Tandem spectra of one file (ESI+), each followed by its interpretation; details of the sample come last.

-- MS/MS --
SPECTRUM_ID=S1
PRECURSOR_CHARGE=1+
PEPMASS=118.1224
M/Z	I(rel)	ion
44.0501	100.00	C2H6N+
45.0344	44.17	C2H5O+
46.0647	4.82	C2H8N+
58.0663	23.67	C3H8N+
59.0728	43.14
60.0449	5.78
72.0814	49.39	C4H10N+
74.0969	50.49	C4H12N+
100.1121	46.63	C6H14N+
118.1218	37.01	precursor
Result: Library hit: N,N-Diethylethanolamine; C6H15NO; [M+H]+; CCN(CC)CCO. (Organic nitrogen compounds / Organonitrogen compounds). RT 8030 s.

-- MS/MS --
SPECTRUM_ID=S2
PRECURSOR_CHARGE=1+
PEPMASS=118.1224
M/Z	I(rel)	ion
41.0390	2.77
44.0499	100.00	C2H6N+
45.0343	44.75	C2H5O+
46.0653	7.62	C2H8N+
58.0654	34.81	C3H8N+
59.0731	50.73
62.9286	4.72
72.0811	87.45	C4H10N+
74.0960	23.24	C4H12N+
98.0962	3.93
100.1120	56.20	C6H14N+
118.1234	23.11	precursor
Result: [M+H]+, C6H15NO, CCN(CC)CCO, N,N-Diethylethanolamine [level 2]. Class: Organic nitrogen compounds / Organonitrogen compounds. RT 8032 s.

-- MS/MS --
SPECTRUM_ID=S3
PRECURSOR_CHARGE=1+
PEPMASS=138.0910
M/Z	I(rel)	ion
42.0342	1.90
43.0192	4.90
45.0323	2.22
55.0189	4.04	C3H3O+
65.0388	4.59	C5H5+
67.0518	2.34
77.0381	6.65	C6H5+
79.0541	3.73	C6H7+
80.0630	1.63
81.0559	1.24
82.0633	3.30
91.0529	3.76
92.0490	1.91
93.0702	7.12	C7H9+
95.0726	13.12
96.0420	1.64
96.0808	4.37	C6H10N+
104.0500	1.54
106.0641	4.26	C7H8N+
108.0866	2.91
110.0733	2.53
110.0958	7.31	C7H12N+
118.0744	4.33
120.0807	6.60	C8H10N+
121.0884	57.37	C8H11N+•
122.0579	1.80
123.0763	2.32
138.0908	100.00	precursor
Result: Ion C8H12NO+, likely [M+H]+ of C8H11NO; structure open. (p = 0.72). RT 8033 s.
Possible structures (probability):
  2,4,6-Trimethylpyridine 1-oxide, Cc1cc(C)[n+]([O-])c(C)c1 as [M+H]+, p=25%
  1-hydroxy-2,4,5-trimethylpyridin-1-ium, Cc1cc(C)[n+](O)cc1C as [M]+, p=13%
  1-hydroxy-2,3,6-trimethylpyridin-1-ium, Cc1ccc(C)[n+](O)c1C as [M]+, p=9%
  1-hydroxy-2,3,4-trimethylpyridin-1-ium, Cc1cc[n+](O)c(C)c1C as [M]+, p=7%
  2,3,5-trimethyl-1-oxidopyridin-1-ium, Cc1cc(C)c(C)[n+]([O-])c1 as [M+H]+, p=4%
  other, p=42%

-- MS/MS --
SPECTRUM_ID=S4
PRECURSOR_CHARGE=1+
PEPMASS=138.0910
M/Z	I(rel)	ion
41.0382	4.70	C3H5+
43.0181	11.24	C2H3O+
65.0387	2.36
69.0704	5.43	C5H9+
77.0374	6.30	C6H5+
79.0539	3.12	C6H7+
91.0570	1.87
95.0738	11.93
96.0788	5.82
106.0636	9.62
108.0771	3.50
110.0947	3.56
120.0812	8.50	C8H10N+
121.0884	72.80	C8H11N+•
138.0905	100.00	precursor
Result: Ion formula C8H12NO+; adduct and structure open. (p = 0.99). RT 8034 s.
Possible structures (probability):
  2,4,6-Trimethylpyridine 1-oxide, Cc1cc(C)[n+]([O-])c(C)c1 as [M+H]+, p=17%
  1-hydroxy-3,4,5-trimethylpyridin-1-ium, Cc1c[n+](O)cc(C)c1C as [M]+, p=9%
  1-hydroxy-2,3,4-trimethylpyridin-1-ium, Cc1cc[n+](O)c(C)c1C as [M]+, p=9%
  1-hydroxy-2,3,6-trimethylpyridin-1-ium, Cc1ccc(C)[n+](O)c1C as [M]+, p=8%
  2,4,5-trimethyl-1-oxidopyridin-1-ium, Cc1cc(C)[n+]([O-])cc1C as [M+H]+, p=4%
  other, p=53%

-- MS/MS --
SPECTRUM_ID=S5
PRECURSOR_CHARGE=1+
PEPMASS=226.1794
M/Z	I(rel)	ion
44.0140	31.25	CH2NO+
44.0278	4.22
55.0541	88.92	C4H7+
65.0392	29.98	C5H5+
67.0531	33.18	C5H7+
69.0696	86.96	C5H9+
71.0501	7.30	C4H7O+
79.0535	75.10	C6H7+
79.0891	5.15
81.0709	100.00	C6H9+
83.0830	14.45
93.0712	11.76
95.0846	83.84	C7H11+
97.0642	45.07	C6H9O+
105.0681	21.34
121.1020	25.44	C9H13+
129.0677	42.38
129.1091	2.79
131.0875	14.92
135.1115	9.29
153.0910	12.94	C9H13O2+
166.0272	6.21
173.1331	28.81	C13H17+
181.1699	11.63
Result: Ion formula C13H24NO2+; adduct and structure open. (p = 1.00). RT 8036 s.

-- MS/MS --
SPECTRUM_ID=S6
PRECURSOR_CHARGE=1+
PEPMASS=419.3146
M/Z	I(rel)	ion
43.0541	12.13	C3H7+
45.0455	10.37
57.0337	5.77
57.0701	78.52	C4H9+
71.0854	86.18	C5H11+
72.0862	2.27
85.1018	51.03	C6H13+
89.0576	6.44
99.0414	5.80
149.0220	100.00	C8H5O3+
150.0138	2.17
197.0731	3.58
211.0914	5.61
307.1023	5.34
334.9932	5.10
419.3104	7.73	precursor
Result: C26H42O4, seen as [M+H]+. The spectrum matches Bis(3,5,5-trimethylhexyl) phthalate, CC(CCOC(=O)c1ccccc1C(=O)OCCC(C)CC(C)(C)C)CC(C)(C)C (MSI level 2). A positional isomer or stereoisomer could give the same spectrum. RT 8036 s.

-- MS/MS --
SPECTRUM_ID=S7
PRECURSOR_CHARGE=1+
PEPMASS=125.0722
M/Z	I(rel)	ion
41.0400	7.25
42.0344	99.80	C2H4N+
42.0628	2.02
43.0186	20.57	C2H3O+
43.0376	22.55
56.0501	8.43	C3H6N+
67.0375	8.81
69.0424	2.57
80.0492	9.17	C5H6N+
83.0565	3.05
84.0451	100.00	C4H6NO+
84.0814	10.39
107.0594	15.84	C6H7N2+
Result: Ion formula C6H9N2O+; adduct and structure open. (p = 0.91). RT 8038 s.

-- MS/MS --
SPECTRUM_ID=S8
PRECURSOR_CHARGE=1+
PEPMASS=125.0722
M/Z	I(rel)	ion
41.0390	7.84	C3H5+
42.0342	62.45	C2H4N+
43.0172	7.53	C2H3O+
45.0335	3.08
66.0347	10.59	C4H4N+
67.0187	4.28	C4H3O+
69.0686	3.96
79.0529	13.43
83.0578	4.73
84.0441	100.00	C4H6NO+
108.0593	8.37
110.0815	11.13
125.0718	11.77	precursor
Result: Ion formula C6H9N2O+; adduct and structure open. (p = 0.91). RT 8042 s.

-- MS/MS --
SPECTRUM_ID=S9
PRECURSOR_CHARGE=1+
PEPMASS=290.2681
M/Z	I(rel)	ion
45.0332	2.61	C2H5O+
55.0558	5.80
56.0497	6.59	C3H6N+
57.0692	2.05
58.0661	3.88	C3H8N+
60.0417	2.68
68.0512	5.10
70.0661	1.95
71.0828	1.54
74.0607	2.37	C3H8NO+
97.1000	4.44	C7H13+
101.0562	4.33
111.0813	2.89	C7H11O+
118.0846	2.11
121.0521	2.44
122.0800	8.14	C4H12NO3+
176.0762	1.12
206.1386	1.39
219.1731	2.49
228.2319	1.50
242.2123	2.10
242.2469	55.66	C15H32NO+
248.1530	1.92
290.2692	100.00	precursor
Result: Ion formula C16H36NO3+; adduct and structure open. Class: Organonitrogen compounds. (p = 0.92). RT 8043 s.
Possible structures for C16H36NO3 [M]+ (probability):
  dodecyl-hydroxy-bis(2-hydroxyethyl)azanium, CCCCCCCCCCCC[N+](O)(CCO)CCO, p=30%
  CCCCCCCCCCCC[N+](CO)(CO)CCO (in silico), p=4%
  other, p=66%

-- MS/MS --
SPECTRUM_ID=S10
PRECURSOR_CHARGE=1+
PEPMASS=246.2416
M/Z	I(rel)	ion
43.0541	3.87	C3H7+
57.0702	29.39	C4H9+
71.0494	7.83	C4H7O+
71.0858	12.02	C5H11+
102.0906	14.26	C5H12NO+
202.2125	3.49
205.1105	4.21
228.1938	10.00
228.2297	15.48
228.2817	0.94
229.1686	13.39
229.2075	1.18
246.2416	100.00	precursor
Result: Ion formula C14H32NO2+; adduct and structure open. (p = 0.94). RT 8045 s.

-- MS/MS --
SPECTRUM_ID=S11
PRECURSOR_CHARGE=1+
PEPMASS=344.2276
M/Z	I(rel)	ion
45.0342	86.04	C2H5O+
45.0440	61.28
45.0710	2.52
55.0551	3.87
57.0711	3.52
89.0588	100.00	C4H9O2+ (*CCOCCO)
91.0537	10.06	C7H7+
106.0821	2.25
113.0552	7.86
114.0887	2.46
116.0714	10.83
133.0849	53.12	C6H13O3+ (*CCOCCOCCO)
155.1031	6.04
165.0888	3.35
175.0941	5.08
177.1108	12.03	C8H17O4+ (*CCOCCOCCOCCO)
191.1433	5.65
192.1734	2.95
210.1856	4.14	C13H24NO+
221.1359	11.35
227.2054	2.51
233.1902	8.99
239.1454	9.81
258.1356	14.70
267.2249	2.66
283.2526	4.39
326.2868	14.14
327.2024	9.30	C14H31O8+
Result: heptaethylene glycol, OCCOCCOCCOCCOCCOCCOCCO; C14H30O8, [M+NH4]+. No standard was run. Class: Organooxygen compounds. (p = 0.94). RT 8046 s.
Possible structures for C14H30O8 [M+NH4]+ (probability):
  heptaethylene glycol, OCCOCCOCCOCCOCCOCCOCCO, p=94%
  other, p=6%

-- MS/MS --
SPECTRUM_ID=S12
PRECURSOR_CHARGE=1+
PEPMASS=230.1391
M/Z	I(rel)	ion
42.0338	5.70	C2H4N+
43.0545	4.34	C3H7+
57.0697	3.74	C4H9+
59.0601	3.56	C2H7N2+
71.0846	4.04	C5H11+
82.0653	6.27	C5H8N+
96.0863	1.93
107.0595	10.79	C6H7N2+
111.1072	4.20
121.0990	1.53
124.0858	33.81	C6H10N3+
124.1268	0.72
136.0770	1.72
148.0879	8.89	C8H10N3+
149.0795	5.15
172.0874	6.60	C10H10N3+
181.0067	2.38
189.1081	6.38
202.1181	0.73
230.1389	100.00	precursor
Result: Ion formula C12H16N5+; adduct and structure open. Class: Diazines. (p = 0.94). RT 8046 s.

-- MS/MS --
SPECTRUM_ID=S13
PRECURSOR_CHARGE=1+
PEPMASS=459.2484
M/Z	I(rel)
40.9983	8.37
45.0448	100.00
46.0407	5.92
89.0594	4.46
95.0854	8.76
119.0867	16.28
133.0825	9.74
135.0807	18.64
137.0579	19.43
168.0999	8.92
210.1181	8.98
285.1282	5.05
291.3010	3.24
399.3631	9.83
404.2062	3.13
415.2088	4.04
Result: No annotation. RT 8047 s.

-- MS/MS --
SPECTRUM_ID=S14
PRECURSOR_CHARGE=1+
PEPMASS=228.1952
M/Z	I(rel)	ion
43.0171	6.07	C2H3O+
43.0545	2.90
44.0225	14.16
55.0543	56.54	C4H7+
57.0698	8.53	C4H9+
67.0546	84.72	C5H7+
69.0685	10.55
79.0536	15.10	C6H7+
81.0707	46.02	C6H9+
83.0857	50.83	C6H11+
86.0665	7.31
95.0852	100.00	C7H11+
97.0984	32.59
108.0396	11.54
109.1006	20.63	C8H13+
117.0555	2.17
123.1154	4.07
133.1010	3.53
136.1191	6.82
137.0696	9.53
137.0928	4.87
149.0410	10.71
163.1480	4.06	C12H19+
164.1105	18.35
175.9148	4.92
200.0396	13.77
Result: Ion formula C13H26NO2+; adduct and structure open. (p = 1.00). RT 8049 s.

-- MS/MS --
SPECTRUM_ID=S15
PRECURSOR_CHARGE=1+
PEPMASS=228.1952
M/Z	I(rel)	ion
44.0134	33.42	CH2NO+
55.0545	75.49	C4H7+
56.0491	18.52	C3H6N+
67.0537	44.70	C5H7+
69.0694	28.54	C5H9+
71.0480	11.63	C4H7O+
72.9126	2.22
81.0698	100.00	C6H9+
83.0511	12.62
83.0852	80.86	C6H11+
84.0523	20.30
84.0792	16.03
85.0638	32.64	C5H9O+
87.9753	16.70
93.0681	37.55
93.1006	2.17
95.0852	98.54	C7H11+
96.0911	7.23
97.0983	6.11
109.0979	47.36
111.0804	13.92	C7H11O+
123.1168	31.54	C9H15+
123.1530	2.29
124.0819	3.54
147.1137	20.50
147.1458	2.12
151.0720	21.84
175.1490	14.05	C13H19+
187.1100	12.87
193.1240	9.41
210.1821	13.42
Result: Ion formula C13H26NO2+; adduct and structure open. (p = 1.00). RT 8050 s.

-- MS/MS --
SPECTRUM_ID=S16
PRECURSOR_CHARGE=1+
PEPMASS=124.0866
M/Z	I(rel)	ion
42.0346	55.37	C2H4N+
54.0413	3.36
80.0465	3.36
81.0713	2.65
83.0606	53.47	C4H7N2+
96.0530	2.03
107.0594	8.75	C6H7N2+
124.0866	100.00	precursor
Result: Ion formula C6H10N3+; adduct and structure open. (p = 1.00). RT 8059 s.

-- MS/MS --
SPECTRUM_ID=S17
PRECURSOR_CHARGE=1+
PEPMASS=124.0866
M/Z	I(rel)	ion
42.0342	43.43	C2H4N+
59.0605	2.03
66.0331	5.27	C4H4N+
81.0572	2.55
81.0709	1.77
83.0608	57.37	C4H7N2+
106.0504	4.04
107.0591	4.83	C6H7N2+
124.0867	100.00	precursor
Result: Ion formula C6H10N3+; adduct and structure open. (p = 1.00). RT 8061 s.

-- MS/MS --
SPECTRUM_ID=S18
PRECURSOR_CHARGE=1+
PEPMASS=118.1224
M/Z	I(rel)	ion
42.0351	3.82
44.0502	100.00	C2H6N+
45.0342	35.38	C2H5O+
58.0660	25.29	C3H8N+
59.0733	28.83
72.0810	68.16	C4H10N+
74.0966	27.08	C4H12N+
100.1125	68.12	C6H14N+
101.1089	2.99
118.1223	15.76	precursor
Result: Level 2: N,N-Diethylethanolamine | C6H15NO | [M+H]+ | CCN(CC)CCO. (Organonitrogen compounds). RT 8063 s.

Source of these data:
Source: Homo sapiens
MS platform: 6545 Q-TOF LC/MS
Data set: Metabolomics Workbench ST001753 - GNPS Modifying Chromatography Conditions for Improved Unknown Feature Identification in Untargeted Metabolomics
Keywords: GNPS
MassIVE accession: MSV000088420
